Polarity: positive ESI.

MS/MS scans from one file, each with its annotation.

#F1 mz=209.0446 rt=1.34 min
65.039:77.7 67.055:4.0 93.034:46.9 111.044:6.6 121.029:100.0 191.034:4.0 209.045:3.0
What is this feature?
The ion is C10H9O5+. (p = 1.00).
Peak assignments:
65.039: C5H5+
93.034: C6H5O+
111.044: C6H7O2+ (loss of C4H2O3)
121.029: C7H5O2+ (loss of C3H4O3)
191.034: C10H7O4+ (loss of H2O)
209.045: C10H9O5+ precursor

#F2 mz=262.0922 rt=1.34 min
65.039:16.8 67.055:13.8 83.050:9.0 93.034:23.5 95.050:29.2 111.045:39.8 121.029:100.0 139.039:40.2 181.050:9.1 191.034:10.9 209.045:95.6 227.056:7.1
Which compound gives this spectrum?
The ion is C10H16NO7+. (p = 1.00).
Peak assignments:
65.039: C5H5+
67.055: C5H7+
83.050: C5H7O+
93.034: C6H5O+
95.050: C6H7O+
111.045: C6H7O2+
121.029: C7H5O2+
139.039: C7H7O3+
181.050: C9H9O4+ (loss of CH7NO3)
191.034: C10H7O4+ (loss of H9NO3)
209.045: C10H9O5+ (loss of 2 H2O + NH3)
227.056: C10H11O6+ (loss of H2O + NH3)

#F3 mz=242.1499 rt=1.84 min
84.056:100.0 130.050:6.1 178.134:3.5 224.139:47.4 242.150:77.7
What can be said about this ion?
Likely formula C11H19N3O3 ([M+H]+, ion C11H20N3O3+). (p = 0.96).
Possible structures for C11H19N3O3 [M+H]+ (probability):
CC(=CCCC(C(=O)O)C1CNC(=N)N1)CO 43%
other 57%
Peak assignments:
84.056: C3H6N3+
130.050: C5H8NO3+
224.139: C11H18N3O2+ (loss of H2O)
242.150: C11H20N3O3+ precursor

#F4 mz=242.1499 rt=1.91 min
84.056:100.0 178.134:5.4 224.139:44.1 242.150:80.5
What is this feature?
Likely formula C11H19N3O3 ([M+H]+, ion C11H20N3O3+). (p = 0.96).
Possible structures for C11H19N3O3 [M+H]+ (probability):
CC(=CCCC(C(=O)O)C1CNC(=N)N1)CO 43%
other 57%
Peak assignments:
84.056: C3H6N3+
178.134: C10H16N3+ (loss of CH2O2 + H2O)
224.139: C11H18N3O2+ (loss of H2O)
242.150: C11H20N3O3+ precursor

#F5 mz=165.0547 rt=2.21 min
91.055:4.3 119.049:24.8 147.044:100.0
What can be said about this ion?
The ion is C9H9O3+. (p = 1.00).
Peak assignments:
91.055: C7H7+ (loss of C2H2O3)
119.049: C8H7O+ (loss of CH2O2)
147.044: C9H7O2+ (loss of H2O)

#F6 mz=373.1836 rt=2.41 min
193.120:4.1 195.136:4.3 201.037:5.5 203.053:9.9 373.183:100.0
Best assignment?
Likely formula C16H30O8 ([M+Na]+, ion C16H30NaO8+). (p = 0.99).
Peak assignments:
193.120: C10H18NaO2+
195.136: C10H20NaO2+
201.037: C6H10NaO6+
203.053: C6H12NaO6+
373.183: C16H30NaO8+ precursor

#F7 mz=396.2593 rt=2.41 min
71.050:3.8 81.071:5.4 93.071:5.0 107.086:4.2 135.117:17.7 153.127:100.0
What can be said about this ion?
Likely formula C18H34O8 ([M+NH4]+, ion C18H38NO8+). (p = 0.91).
Peak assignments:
81.071: C6H9+
93.071: C7H9+
107.086: C8H11+
135.117: C10H15+
153.127: C10H17O+

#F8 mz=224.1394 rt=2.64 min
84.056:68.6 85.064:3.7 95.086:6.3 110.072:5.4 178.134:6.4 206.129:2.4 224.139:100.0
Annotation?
Likely formula C11H17N3O2 ([M+H]+, ion C11H18N3O2+). (p = 0.94).
Possible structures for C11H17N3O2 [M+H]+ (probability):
CC(C)=CC1CC(C(=O)O)C2CNC(=N)N12 13%
CC(C)=CC1CC(C2CN=C(N)N2)C(=O)O1 12%
CC(C)=CCCC(C(=O)O)n1cnc(N)c1 (in silico) 9%
other 66%
Peak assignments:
84.056: C3H6N3+
95.086: C7H11+
110.072: C5H8N3+
178.134: C10H16N3+ (loss of CH2O2)
224.139: C11H18N3O2+ precursor

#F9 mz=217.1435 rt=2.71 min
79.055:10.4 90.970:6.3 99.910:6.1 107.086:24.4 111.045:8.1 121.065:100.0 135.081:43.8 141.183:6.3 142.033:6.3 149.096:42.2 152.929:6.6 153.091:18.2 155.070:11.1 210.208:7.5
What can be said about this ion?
Likely formula C11H20O4 ([M+H]+, ion C11H21O4+). (p = 0.92).
Peak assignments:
79.055: C6H7+
107.086: C8H11+
111.045: C6H7O2+
121.065: C8H9O+ (loss of C3H12O3)
135.081: C9H11O+ (loss of C2H10O3)
149.096: C10H13O+ (loss of CH8O3)
153.091: C9H13O2+ (loss of C2H8O2)
155.070: C8H11O3+ (loss of C3H10O)

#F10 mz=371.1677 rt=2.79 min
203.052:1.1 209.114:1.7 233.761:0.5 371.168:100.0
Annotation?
The ion is C16H28NaO8+. (p = 0.99).
Peak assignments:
203.052: C6H12NaO6+
209.114: C10H18NaO3+
371.168: C16H28NaO8+ precursor

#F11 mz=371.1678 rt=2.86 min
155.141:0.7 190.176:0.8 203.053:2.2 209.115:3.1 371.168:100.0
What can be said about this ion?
The ion is C16H28NaO8+. (p = 0.97).
Peak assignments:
203.053: C6H12NaO6+
209.115: C10H18NaO3+
371.168: C16H28NaO8+ precursor

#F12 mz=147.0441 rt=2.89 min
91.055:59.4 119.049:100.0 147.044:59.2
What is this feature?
The ion is C9H7O2+. (p = 1.00).
Peak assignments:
91.055: C7H7+ (loss of C2O2)
119.049: C8H7O+ (loss of CO)
147.044: C9H7O2+ precursor

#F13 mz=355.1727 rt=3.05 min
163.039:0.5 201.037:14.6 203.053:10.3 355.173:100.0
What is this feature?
Likely formula C16H28O7 ([M+Na]+, ion C16H28NaO7+). (p = 0.96).
Peak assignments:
201.037: C6H10NaO6+
203.053: C6H12NaO6+
355.173: C16H28NaO7+ precursor

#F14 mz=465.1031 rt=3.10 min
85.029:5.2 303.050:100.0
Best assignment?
Level 2: Hyperoside | C21H20O12 | [M+H]+ | O=c1c(OC2OC(CO)C(O)C(O)C2O)c(-c2ccc(O)c(O)c2)oc2cc(O)cc(O)c12 The isomer Isoquercitroside (O=c1c(OC2OC(C(O)CO)C(O)C2O)c(-c2ccc(O)c(O)c2)oc2cc(O)cc(O)c12) fits about as well.
Peak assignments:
85.029: C4H5O2+
303.050: C15H11O7+

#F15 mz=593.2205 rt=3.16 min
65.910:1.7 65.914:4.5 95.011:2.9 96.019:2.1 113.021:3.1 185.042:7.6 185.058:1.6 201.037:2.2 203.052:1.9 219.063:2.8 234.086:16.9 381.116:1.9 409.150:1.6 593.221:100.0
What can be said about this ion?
Likely formula C27H38O13 ([M+Na]+, ion C27H38NaO13+). (p = 0.92).
Peak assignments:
95.011: C3H4NaO2+
113.021: C3H6NaO3+
185.042: C6H10NaO5+
185.058: C10H10NaO2+
201.037: C6H10NaO6+
203.052: C6H12NaO6+
219.063: C10H12NaO4+
234.086: C11H15NaO4+•
381.116: C16H22NaO9+
409.150: C20H25O9+
593.221: C27H38NaO13+ precursor

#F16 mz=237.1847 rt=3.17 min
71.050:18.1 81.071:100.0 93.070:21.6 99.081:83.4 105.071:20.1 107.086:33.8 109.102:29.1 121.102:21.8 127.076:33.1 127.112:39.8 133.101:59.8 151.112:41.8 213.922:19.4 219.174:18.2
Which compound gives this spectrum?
The ion is C15H25O2+. (p = 1.00).
Peak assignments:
71.050: C4H7O+
81.071: C6H9+
93.070: C7H9+
99.081: C6H11O+
105.071: C8H9+
107.086: C8H11+
109.102: C8H13+
121.102: C9H13+
127.076: C7H11O2+
127.112: C8H15O+
133.101: C10H13+
151.112: C10H15O+ (loss of C5H10O)

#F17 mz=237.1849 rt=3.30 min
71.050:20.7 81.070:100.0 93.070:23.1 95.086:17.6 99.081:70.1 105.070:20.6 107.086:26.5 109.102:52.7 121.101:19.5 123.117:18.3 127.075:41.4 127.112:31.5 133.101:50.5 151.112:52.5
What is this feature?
The ion is C15H25O2+. (p = 1.00).
Peak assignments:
71.050: C4H7O+
81.070: C6H9+
93.070: C7H9+
95.086: C7H11+
99.081: C6H11O+
105.070: C8H9+
107.086: C8H11+
109.102: C8H13+
121.101: C9H13+
123.117: C9H15+
127.075: C7H11O2+
127.112: C8H15O+
133.101: C10H13+
151.112: C10H15O+ (loss of C5H10O)

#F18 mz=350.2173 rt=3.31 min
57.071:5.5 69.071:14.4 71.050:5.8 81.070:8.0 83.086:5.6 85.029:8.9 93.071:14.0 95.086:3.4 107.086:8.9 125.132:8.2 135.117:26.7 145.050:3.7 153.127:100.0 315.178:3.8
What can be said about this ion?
Likely formula C16H28O7 ([M+NH4]+, ion C16H32NO7+). (p = 0.97).
Peak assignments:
57.071: C4H9+
69.071: C5H9+
71.050: C4H7O+
81.070: C6H9+
83.086: C6H11+
85.029: C4H5O2+
93.071: C7H9+
107.086: C8H11+
125.132: C9H17+
135.117: C10H15+
153.127: C10H17O+

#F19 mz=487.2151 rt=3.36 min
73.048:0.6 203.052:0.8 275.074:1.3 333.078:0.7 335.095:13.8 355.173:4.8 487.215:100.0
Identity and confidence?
Likely formula C21H36O11 ([M+Na]+, ion C21H36NaO11+). (p = 0.99).
Peak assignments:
203.052: C6H12NaO6+
275.074: C9H16NaO8+
335.095: C11H20NaO10+
355.173: C16H28NaO7+
487.215: C21H36NaO11+ precursor

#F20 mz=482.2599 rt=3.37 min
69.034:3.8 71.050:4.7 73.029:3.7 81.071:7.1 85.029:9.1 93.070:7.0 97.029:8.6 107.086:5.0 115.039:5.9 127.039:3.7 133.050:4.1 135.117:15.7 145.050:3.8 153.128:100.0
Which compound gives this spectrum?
Likely formula C21H36O11 ([M+NH4]+, ion C21H40NO11+). (p = 0.98).
Possible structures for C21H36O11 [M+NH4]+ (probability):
C=CC1(C)CCC(C(C)(C)OC2OC(COC3OCC(O)(CO)C3O)C(O)C(O)C2O)O1 13%
CC1(C)C2CCC(O)(COC3OC(COC4OCC(O)(CO)C4O)C(O)C(O)C3O)C1C2 4%
CC1(C)OC2(C)CCC1CC2OC1OC(COC2OCC(O)(CO)C2O)C(O)C(O)C1O 4%
Linalool oxide D 3-[apiosyl-(1->6)-glucoside], C=CC1(C)CCC(OC2OC(COC3OCC(O)(CO)C3O)C(O)C(O)C2O)C(C)(C)O1 4%
other 75%
Peak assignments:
71.050: C4H7O+
81.071: C6H9+
85.029: C4H5O2+
93.070: C7H9+
97.029: C5H5O2+
107.086: C8H11+
115.039: C5H7O3+
133.050: C5H9O4+
135.117: C10H15+
153.128: C10H17O+

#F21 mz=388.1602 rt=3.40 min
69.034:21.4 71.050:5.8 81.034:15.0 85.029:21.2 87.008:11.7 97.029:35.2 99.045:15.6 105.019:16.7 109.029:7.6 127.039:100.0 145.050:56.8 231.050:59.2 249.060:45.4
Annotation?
Likely formula C17H22O9 ([M+NH4]+, ion C17H26NO9+). (p = 0.99).
Possible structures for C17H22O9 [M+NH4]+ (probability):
O=C(O)CC(=O)OCC1OC(OCCc2ccccc2)C(O)C(O)C1O (in silico) 19%
other 81%
Peak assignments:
69.034: C4H5O+
71.050: C4H7O+
81.034: C5H5O+
85.029: C4H5O2+
87.008: C3H3O3+
97.029: C5H5O2+
99.045: C5H7O2+
105.019: C3H5O4+
109.029: C6H5O2+
127.039: C6H7O3+
145.050: C6H9O4+
231.050: C9H11O7+
249.060: C9H13O8+

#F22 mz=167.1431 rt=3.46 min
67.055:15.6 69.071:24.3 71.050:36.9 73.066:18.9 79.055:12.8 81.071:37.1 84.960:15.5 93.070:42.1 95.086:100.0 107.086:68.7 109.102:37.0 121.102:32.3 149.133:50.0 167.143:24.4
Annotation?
The ion is C11H19O+. (p = 1.00).
Peak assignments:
67.055: C5H7+
69.071: C5H9+ (loss of C6H10O)
71.050: C4H7O+ (loss of C7H12)
73.066: C4H9O+ (loss of C7H10)
79.055: C6H7+ (loss of C5H12O)
81.071: C6H9+ (loss of C5H10O)
93.070: C7H9+ (loss of C4H10O)
95.086: C7H11+ (loss of C4H8O)
107.086: C8H11+ (loss of C3H8O)
109.102: C8H13+ (loss of C3H6O)
121.102: C9H13+ (loss of C2H6O)
149.133: C11H17+ (loss of H2O)
167.143: C11H19O+ precursor

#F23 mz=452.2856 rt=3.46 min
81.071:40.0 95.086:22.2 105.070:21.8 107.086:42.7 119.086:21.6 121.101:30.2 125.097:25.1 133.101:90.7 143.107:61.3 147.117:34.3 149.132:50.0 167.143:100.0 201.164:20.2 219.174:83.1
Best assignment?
Likely formula C21H38O9 ([M+NH4]+, ion C21H42NO9+). (p = 0.97).
Peak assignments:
81.071: C6H9+
95.086: C7H11+
105.070: C8H9+
107.086: C8H11+
119.086: C9H11+
121.101: C9H13+
125.097: C8H13O+
133.101: C10H13+
143.107: C8H15O2+
147.117: C11H15+
149.132: C11H17+
167.143: C11H19O+
201.164: C15H21+
219.174: C15H23O+

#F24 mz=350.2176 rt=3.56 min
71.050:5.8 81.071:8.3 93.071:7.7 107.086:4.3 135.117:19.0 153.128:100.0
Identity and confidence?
Likely formula C16H28O7 ([M+NH4]+, ion C16H32NO7+). (p = 0.99).
Peak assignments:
71.050: C4H7O+
81.071: C6H9+
93.071: C7H9+
107.086: C8H11+
135.117: C10H15+
153.128: C10H17O+

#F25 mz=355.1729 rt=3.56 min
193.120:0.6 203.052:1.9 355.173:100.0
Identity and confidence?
Likely formula C16H28O7 ([M+Na]+, ion C16H28NaO7+). (p = 0.99).
Peak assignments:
193.120: C10H18NaO2+
203.052: C6H12NaO6+
355.173: C16H28NaO7+ precursor

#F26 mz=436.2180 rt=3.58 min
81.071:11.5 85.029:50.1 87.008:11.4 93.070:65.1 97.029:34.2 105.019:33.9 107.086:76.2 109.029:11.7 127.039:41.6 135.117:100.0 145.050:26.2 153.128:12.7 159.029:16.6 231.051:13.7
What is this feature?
Likely formula C19H30O10 ([M+NH4]+, ion C19H34NO10+). (p = 0.98).
Possible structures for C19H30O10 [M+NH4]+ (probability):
CC(C)C1=CC(OC2OC(COC(=O)CC(=O)O)C(O)C(O)C2O)C(C)(O)CC1 11%
CC(C)C1=C(OC2OC(COC(=O)CC(=O)O)C(O)C(O)C2O)CC(C)(O)CC1 4%
other 85%
Peak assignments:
81.071: C6H9+
85.029: C4H5O2+
87.008: C3H3O3+
93.070: C7H9+
97.029: C5H5O2+
105.019: C3H5O4+
107.086: C8H11+
109.029: C6H5O2+
127.039: C6H7O3+
135.117: C10H15+
145.050: C6H9O4+
153.128: C10H17O+
159.029: C6H7O5+
231.051: C9H11O7+

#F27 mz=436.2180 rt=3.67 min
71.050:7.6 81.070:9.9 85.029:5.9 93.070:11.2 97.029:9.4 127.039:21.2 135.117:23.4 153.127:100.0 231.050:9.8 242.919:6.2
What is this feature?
Likely formula C19H30O10 ([M+NH4]+, ion C19H34NO10+). (p = 0.96).
Peak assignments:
71.050: C4H7O+
81.070: C6H9+
85.029: C4H5O2+
93.070: C7H9+
97.029: C5H5O2+
127.039: C6H7O3+
135.117: C10H15+
153.127: C10H17O+
231.050: C9H11O7+

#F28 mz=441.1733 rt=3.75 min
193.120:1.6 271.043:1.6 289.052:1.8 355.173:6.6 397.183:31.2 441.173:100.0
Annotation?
Likely formula C19H30O10 ([M+Na]+, ion C19H30NaO10+). (p = 0.99).
Peak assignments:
193.120: C10H18NaO2+
271.043: C9H12NaO8+
355.173: C16H28NaO7+ (loss of C3H2O3)
397.183: C18H30NaO8+ (loss of CO2)
441.173: C19H30NaO10+ precursor

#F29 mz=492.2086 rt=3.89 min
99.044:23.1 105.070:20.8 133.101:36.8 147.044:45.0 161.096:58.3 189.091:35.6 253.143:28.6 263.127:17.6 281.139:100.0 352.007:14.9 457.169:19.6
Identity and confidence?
Likely formula C21H30O12 ([M+NH4]+, ion C21H34NO12+). (p = 0.91).
Peak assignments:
99.044: C5H7O2+
105.070: C8H9+
133.101: C10H13+
147.044: C9H7O2+
161.096: C11H13O+
189.091: C12H13O2+
263.127: C15H19O4+
281.139: C15H21O5+

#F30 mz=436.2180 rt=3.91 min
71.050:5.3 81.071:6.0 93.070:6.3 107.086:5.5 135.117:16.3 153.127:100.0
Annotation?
Likely formula C19H30O10 ([M+NH4]+, ion C19H34NO10+). (p = 0.99).
Peak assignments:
71.050: C4H7O+
81.071: C6H9+
93.070: C7H9+
107.086: C8H11+
135.117: C10H15+
153.127: C10H17O+
